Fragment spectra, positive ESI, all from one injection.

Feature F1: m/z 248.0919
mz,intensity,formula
84.0811,23,C5H10N+
86.0966,9,
123.0443,19,C7H7O2+
124.0874,15,
147.0442,9,C9H7O2+
148.1124,13,C10H14N+ (loss of C3O4)
165.0549,22,C9H9O3+ (loss of C4H5NO)
167.0699,10,C9H11O3+ (loss of C4H3NO)
202.0866,100,C12H12NO2+ (loss of CH2O2)
203.0900,15,
-> Ion C13H14NO4+, likely [M+H]+ of C13H13NO4; structure open. Confidence 0.82. Retention time: 1.5 min.
Candidates for C13H13NO4 [M+H]+, with the chance of each: 0.40 2-(but-2-ynoylamino)-3-(4-hydroxyphenyl)propanoic acid, CC#CC(=O)NC(Cc1ccc(O)cc1)C(=O)O; 0.60 not listed

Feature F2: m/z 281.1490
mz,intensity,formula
70.0655,10,C4H8N+
72.0813,18,C4H10N+
84.0811,20,C5H10N+
86.0967,14,C5H12N+
110.0715,5,
129.1024,17,C6H13N2O+
143.1179,12,C7H15N2O+
147.0919,27,C9H11N2+
221.1280,10,C12H17N2O2+ (loss of C2H4O2)
281.1497,100,C14H21N2O4+ (precursor)
-> The ion is C14H21N2O4+. Likely class: Carboxylic acids and derivatives. Confidence 0.98. Retention time: 1.5 min.

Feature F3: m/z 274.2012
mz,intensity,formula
70.0654,3,C4H8N+
84.0811,3,C5H10N+
86.0966,4,C5H12N+
194.1906,5,C13H24N+ (loss of CH4O4)
196.1698,9,C12H22NO+ (loss of C2H6O3)
214.1805,2,C12H24NO2+ (loss of C2H4O2)
238.1809,3,C14H24NO2+ (loss of 2 H2O)
256.1909,24,C14H26NO3+ (loss of H2O)
257.1941,4,
274.2012,100,C14H28NO4+ (precursor)
-> Ion C14H28NO4+, likely [M+H]+ of C14H27NO4; structure open. Confidence 0.96. Retention time: 1.5 min.
Candidates for C14H27NO4 [M+H]+, with the chance of each: 0.15 CC1NC(CCCCCC(O)CC(=O)O)CCC1O (in silico); 0.04 CCCC(O)CC1CCCC(CC(O)CC(=O)O)N1 (in silico); 0.81 not listed

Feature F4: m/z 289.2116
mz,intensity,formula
72.0811,24,C4H10N+
84.0810,100,C5H10N+
86.0965,11,C5H12N+
100.1122,18,C6H14N+
130.0864,80,C6H12NO2+
143.1178,12,C7H15N2O+
160.1331,11,C8H18NO2+
171.1129,8,C8H15N2O2+
229.1913,68,C12H25N2O2+ (loss of C2H4O2)
289.2119,92,C14H29N2O4+ (precursor)
-> Ion C14H29N2O4+, likely [M+H]+ of C14H28N2O4; structure open. Likely class: Carboxylic acids and derivatives. Confidence 0.92. Retention time: 1.3 min.

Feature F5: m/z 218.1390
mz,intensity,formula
86.0966,57,C5H12N+
109.1015,15,C8H13+
154.1228,90,C9H16NO+ (loss of CH2O2 + H2O)
155.0709,14,C8H11O3+ (loss of C2H9NO)
172.1333,100,C9H18NO2+ (loss of CH2O2)
194.9437,21,
195.0441,15,
195.9911,25,
200.1281,18,C10H18NO3+ (loss of H2O)
214.0024,51,
-> The ion is C10H20NO4+. Confidence 1.00. Retention time: 1.3 min.

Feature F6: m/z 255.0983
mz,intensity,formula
70.0655,32,C4H8N+
116.0707,40,C5H10NO2+
120.0809,56,C8H10N+
147.0918,44,C9H11N2+
148.0758,27,C9H10NO+
164.0708,77,C9H10NO2+ (loss of C2H5NO3)
183.1131,13,C9H15N2O2+ (loss of C2O3)
191.0816,100,C10H11N2O2+ (loss of CH2O2 + H2O)
209.0925,22,C10H13N2O3+ (loss of CH2O2)
255.0993,34,C11H15N2O5+ (precursor)
-> The ion is C11H15N2O5+. Likely class: Carboxylic acids and derivatives. Confidence 0.99. Retention time: 1.3 min.

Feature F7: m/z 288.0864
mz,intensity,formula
84.0809,13,
86.0966,11,
103.0543,46,C8H7+
107.0493,26,C7H7O+
130.0864,7,
131.0493,68,C9H7O+
140.0343,100,C6H6NO3+
141.0379,7,
149.0600,16,C9H9O2+
288.0862,13,C15H14NO5+ (precursor)
-> Ion C15H14NO5+, likely [M+H]+ of C15H13NO5; structure open. Confidence 0.98. Retention time: 1.4 min.
Candidates for C15H13NO5 [M+H]+, with the chance of each: 0.17 O=C(OC(Cc1ccccc1)C(=O)O)c1cccnc1O (in silico); 0.10 O=C(O)c1ccc(=O)n(C(Cc2ccccc2)C(=O)O)c1; 0.73 not listed

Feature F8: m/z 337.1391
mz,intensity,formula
84.0810,48,C5H10N+
86.0965,24,C5H12N+
130.0654,25,C9H8N+
146.0604,45,C9H8NO+
156.0811,32,C11H10N+
188.0554,25,C7H10NO5+
188.0708,96,C11H10NO2+
229.0973,100,C13H13N2O2+
302.0998,36,
319.1292,25,C16H19N2O5+ (loss of H2O)
-> Ion C16H21N2O6+, likely [M+H]+ of C16H20N2O6; structure open. Confidence 0.92. Retention time: 1.4 min.

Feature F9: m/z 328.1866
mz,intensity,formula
70.0656,6,C4H8N+
84.0810,7,C5H10N+
86.0965,5,C5H12N+
89.0600,5,
95.0604,11,C5H7N2+
110.0714,37,C5H8N3+
156.0769,8,C6H10N3O2+
282.1811,52,C14H24N3O3+ (loss of CH2O2)
283.1872,7,
328.1865,100,C15H26N3O5+ (precursor)
-> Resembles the [M+H]+ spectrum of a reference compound (CCCCCCCCC(=O)NC(Cc1c[nH]cn1)C(=O)O, m/z 296.1969); the precursor differs by +O2. (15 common, 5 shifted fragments) That gives C15H25N3O5 ([M+H]+). Likely change: two more oxygens. The formula is firmer than the structure. Retention time: 1.4 min.

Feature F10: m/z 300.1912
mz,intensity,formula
70.0656,41,C4H8N+
84.0809,21,C5H10N+
86.0965,27,C5H12N+
89.0598,25,
116.0706,17,C5H10NO2+
128.0708,75,C6H10NO2+
152.0343,20,C7H6NO3+
229.1540,28,C11H21N2O3+ (loss of C3H5NO)
254.1865,53,C13H24N3O2+ (loss of CH2O2)
300.1911,100,C14H26N3O4+ (precursor)
-> Ion C14H26N3O4+, likely [M+H]+ of C14H25N3O4; structure open. Confidence 0.92. Retention time: 1.2 min.

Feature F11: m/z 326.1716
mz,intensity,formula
70.0656,20,C4H8N+
84.0813,13,C5H10N+
86.0967,11,C5H12N+
89.0598,12,C4H9O2+
95.0606,11,C5H7N2+
110.0715,18,C5H8N3+
112.0870,13,C5H10N3+
156.0773,18,C6H10N3O2+
308.0274,9,
326.1711,100,C15H24N3O5+ (precursor)
-> Ion C15H24N3O5+, likely [M+H]+ of C15H23N3O5; structure open. Confidence 0.84. Retention time: 1.5 min.

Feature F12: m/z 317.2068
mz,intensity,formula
70.0655,8,C4H8N+
82.0653,8,C5H8N+
84.0810,100,C5H10N+
86.0966,11,C5H12N+
98.0965,17,C6H12N+
128.0707,66,C6H10NO2+
130.0864,51,C6H12NO2+
142.0865,19,C7H12NO2+
203.1027,36,C8H15N2O4+
317.2069,31,C15H29N2O5+ (precursor)
-> Ion C15H29N2O5+, likely [M+H]+ of C15H28N2O5; structure open. Likely class: Carboxylic acids and derivatives. Confidence 0.87. Retention time: 1.4 min.

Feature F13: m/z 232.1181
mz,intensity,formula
72.0810,43,C4H10N+
74.0604,24,C3H8NO+
84.0810,22,C5H10N+
84.9600,40,
86.0965,65,C5H12N+
132.1020,15,C6H14NO2+
150.0917,26,C9H12NO+ (loss of CH6O4)
186.1124,100,C9H16NO3+ (loss of CH2O2)
208.9549,15,
232.1183,48,C10H18NO5+ (precursor)
-> Ion C10H18NO5+, likely [M+H]+ of C10H17NO5; structure open. Confidence 0.94. Retention time: 1.2 min.

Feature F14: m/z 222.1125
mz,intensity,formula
58.0656,45,C3H8N+
73.0288,22,C3H5O2+
90.9768,15,
119.0493,46,C8H7O+
120.0809,45,C8H10N+
163.0390,22,C9H7O3+ (loss of C3H9N)
166.0861,29,C9H12NO2+ (loss of C3H4O)
175.0868,18,
178.1227,44,C11H16NO+ (loss of CO2)
222.1128,100,C12H16NO3+ (precursor)
-> The ion is C12H16NO3+. Confidence 1.00. Retention time: 1.1 min.

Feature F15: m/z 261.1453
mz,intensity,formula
84.0446,31,C4H6NO+
86.0966,100,C5H12N+
130.0500,15,C5H8NO3+
132.1020,73,C6H14NO2+
133.1057,5,
198.1127,18,C10H16NO3+ (loss of CH5NO2)
202.1438,6,
214.0026,14,
244.1182,16,C11H18NO5+ (loss of NH3)
261.1449,11,C11H21N2O5+ (precursor)
-> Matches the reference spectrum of gamma-Glutamylleucine. Formula C11H20N2O5, ion [M+H]+, structure CC(C)CC(NC(=O)CCC(N)C(=O)O)C(=O)O. Stereochemistry is not determined. Retention time: 1.2 min.

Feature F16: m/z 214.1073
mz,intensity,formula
95.0856,23,C7H11+
137.0601,32,C8H9O2+ (loss of C2H7NO2)
140.0706,25,C7H10NO2+ (loss of C3H6O2)
151.0756,48,C9H11O2+ (loss of CH5NO2)
155.0703,64,C8H11O3+ (loss of C2H5NO)
168.1024,31,C9H14NO2+ (loss of CH2O2)
169.0435,73,
196.0970,100,C10H14NO3+ (loss of H2O)
197.0811,31,C10H13O4+ (loss of NH3)
214.1071,49,C10H16NO4+ (precursor)
-> The ion is C10H16NO4+. Confidence 1.00. Retention time: 1.3 min.
Candidates for C10H12O4 [M+NH4]+, with the chance of each: 0.11 Cantharidin, CC12C(=O)OC(=O)C1(C)C1CCC2O1; 0.89 not listed

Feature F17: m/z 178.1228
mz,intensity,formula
58.0657,19,C3H8N+
59.0735,1,
73.0288,2,
91.0543,10,C7H7+ (loss of C4H9NO)
119.0493,46,C8H7O+ (loss of C3H9N)
120.0526,4,
128.9508,3,
146.9615,2,
160.0756,1,
178.1228,100,C11H16NO+ (precursor)
-> The ion is C11H16NO+. Likely class: Benzene and substituted derivatives. Confidence 1.00. Retention time: 1.4 min.
Candidates for C11H16NO [M]+, with the chance of each: 0.34 (3-formylphenyl)methyl-trimethylazanium, C[N+](C)(C)Cc1cccc(C=O)c1; 0.27 (2-formylphenyl)methyl-trimethylazanium, C[N+](C)(C)Cc1ccccc1C=O; 0.16 trimethyl(phenacyl)azanium, C[N+](C)(C)CC(=O)c1ccccc1; 0.04 (4-formylphenyl)methyl-trimethylazanium, C[N+](C)(C)Cc1ccc(C=O)cc1; 0.19 not listed

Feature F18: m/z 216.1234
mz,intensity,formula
72.0811,24,
84.0810,23,
86.0967,18,
111.0443,15,C6H7O2+
139.0756,100,C8H11O2+ (loss of C2H7NO2)
151.0758,17,C9H11O2+ (loss of CH7NO2)
155.0704,27,C8H11O3+ (loss of C2H7NO)
173.0815,16,C8H13O4+ (loss of C2H5N)
198.1124,14,C10H16NO3+ (loss of H2O)
216.1239,31,C10H18NO4+ (precursor)
-> The ion is C10H18NO4+. Confidence 1.00. Retention time: 1.5 min.

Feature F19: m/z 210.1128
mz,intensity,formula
70.0655,15,C4H8N+
84.0809,12,C5H10N+
86.0965,12,C5H12N+
96.0446,52,C5H6NO+
105.0336,41,C7H5O+
133.1010,14,
149.0600,100,C9H9O2+ (loss of C2H7NO)
164.0343,21,
168.0768,15,
210.1125,87,C11H16NO3+ (precursor)
-> The ion is C11H16NO3+. Confidence 0.99. Retention time: 1.4 min.

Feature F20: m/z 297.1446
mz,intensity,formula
70.0654,44,C4H8N+
72.0811,25,C4H10N+
84.0809,92,C5H10N+
86.0966,44,C5H12N+
87.0441,26,C4H7O2+
100.0758,57,C5H10NO+
120.0809,51,C8H10N+
130.0865,30,C6H12NO2+
232.9291,13,
297.1433,100,C14H21N2O5+ (precursor)
-> The ion is C14H21N2O5+. Confidence 0.95. Retention time: 1.4 min.

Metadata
Sample origin: Mus musculus
Mass spectrometer: Q Exactive
Study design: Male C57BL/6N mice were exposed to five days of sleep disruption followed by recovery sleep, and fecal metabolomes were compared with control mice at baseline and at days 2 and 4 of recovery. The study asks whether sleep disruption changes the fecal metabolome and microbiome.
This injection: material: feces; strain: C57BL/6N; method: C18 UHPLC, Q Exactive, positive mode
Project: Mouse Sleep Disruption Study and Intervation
Tags: Sleep Disruption
